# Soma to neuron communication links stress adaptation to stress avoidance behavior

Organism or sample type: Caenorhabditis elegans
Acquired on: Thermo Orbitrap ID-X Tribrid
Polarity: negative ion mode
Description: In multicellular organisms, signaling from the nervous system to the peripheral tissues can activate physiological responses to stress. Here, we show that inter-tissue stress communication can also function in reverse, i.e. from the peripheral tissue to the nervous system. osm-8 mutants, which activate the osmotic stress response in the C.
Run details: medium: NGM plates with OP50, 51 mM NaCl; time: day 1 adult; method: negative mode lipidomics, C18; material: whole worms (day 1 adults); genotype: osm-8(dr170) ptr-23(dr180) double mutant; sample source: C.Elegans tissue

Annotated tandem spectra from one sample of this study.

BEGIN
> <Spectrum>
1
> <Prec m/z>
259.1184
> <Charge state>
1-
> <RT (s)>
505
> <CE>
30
53.8967 9
57.0348 13 <C3H5O->
58.0135 11
59.0136 54 <C2H3O2->
73.0299 12 <C3H5O2->
80.8838 10
87.0086 92 <C3H3O3->
111.0811 13 <C7H11O->
113.0612 13 <C6H9O2->
259.1192 100 <precursor>
END
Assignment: Composition C12H19O6-; not identified further. Confidence 1.00.

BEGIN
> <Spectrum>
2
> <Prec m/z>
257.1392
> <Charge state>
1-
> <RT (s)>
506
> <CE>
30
57.0345 37 <C3H5O->
59.0137 44 <C2H3O2->
87.0093 35 <C3H3O3->
153.0925 82 <C9H13O2->
213.1139 33 <C11H17O4- (loss of C2H4O)>
213.1485 28
257.1401 100 <precursor>
END
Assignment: Composition C13H21O5-; not identified further. Confidence 1.00.

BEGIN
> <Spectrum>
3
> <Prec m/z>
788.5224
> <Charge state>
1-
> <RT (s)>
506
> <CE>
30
183.9271 10
257.2275 24 <C19H29->
279.2328 89 <C18H31O2->
301.2169 100 <C20H29O2->
302.2207 11
END
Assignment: Composition C45H75NO8P-; not identified further. Confidence 0.97.
Chance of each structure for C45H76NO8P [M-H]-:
  CCC=CCC=CCC=CCC=CCC=CCCCC(=O)OC(COC(=O)CCCCCCCC=CCC=CCCCCC)COP(=O)(O)OCCN(C)C: 0.10
  CCC=CCC=CCC=CCC=CCC=CCCCC(=O)OCC(COP(=O)(O)OCCN(C)C)OC(=O)CCCCCCCC=CCC=CCCCCC: 0.04
  not listed: 0.86

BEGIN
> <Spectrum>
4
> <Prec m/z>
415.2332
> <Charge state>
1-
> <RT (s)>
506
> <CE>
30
59.0138 100 <C2H3O2->
87.0086 26 <C3H3O3->
143.0712 20 <C7H11O3->
415.2332 20 <precursor>
END
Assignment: Composition C21H35O8-; not identified further. Confidence 0.98.

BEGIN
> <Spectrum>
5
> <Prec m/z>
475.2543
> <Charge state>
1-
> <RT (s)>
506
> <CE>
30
57.0344 42 <C3H5O->
59.0139 100 <C2H3O2->
99.0444 36 <C5H7O2->
113.0605 39 <C6H9O2->
END
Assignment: Composition C23H39O10-; not identified further. Confidence 0.94.

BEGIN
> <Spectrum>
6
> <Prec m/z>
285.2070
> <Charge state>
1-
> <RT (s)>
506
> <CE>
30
59.0138 55 <C2H3O2->
73.0296 16 <C3H5O2->
87.0090 32 <C3H3O3->
96.9619 15
178.0432 15
285.2077 100 <precursor>
END
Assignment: Composition C16H29O4-; not identified further. Confidence 0.96.

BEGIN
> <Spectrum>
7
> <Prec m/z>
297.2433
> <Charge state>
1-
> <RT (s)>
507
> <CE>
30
57.0346 1 <C3H5O->
59.0138 4 <C2H3O2->
73.0293 1 <C3H5O2->
87.0083 2 <C3H3O3->
97.0656 2 <C6H9O->
111.0450 1 <C6H7O2->
121.0293 2
215.0921 3
253.1438 1
253.1808 2 <C15H25O3- (loss of C3H8)>
253.2166 1 <C16H29O2- (loss of C2H4O)>
253.2536 1 <C17H33O- (loss of CO2)>
279.1967 1
297.2432 100 <precursor>
END
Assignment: Composition C18H33O3-; not identified further. Confidence 0.99.

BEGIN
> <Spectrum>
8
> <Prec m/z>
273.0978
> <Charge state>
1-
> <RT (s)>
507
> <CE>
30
59.0139 100 <C2H3O2->
73.0297 19 <C3H5O2->
87.0090 43 <C3H3O3->
125.0611 22 <C7H9O2->
169.0878 28 <C9H13O3->
213.0775 72 <C10H13O5- (loss of C2H4O2)>
273.0987 43 <precursor>
END
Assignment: Composition C12H17O7-; not identified further. Confidence 0.99.
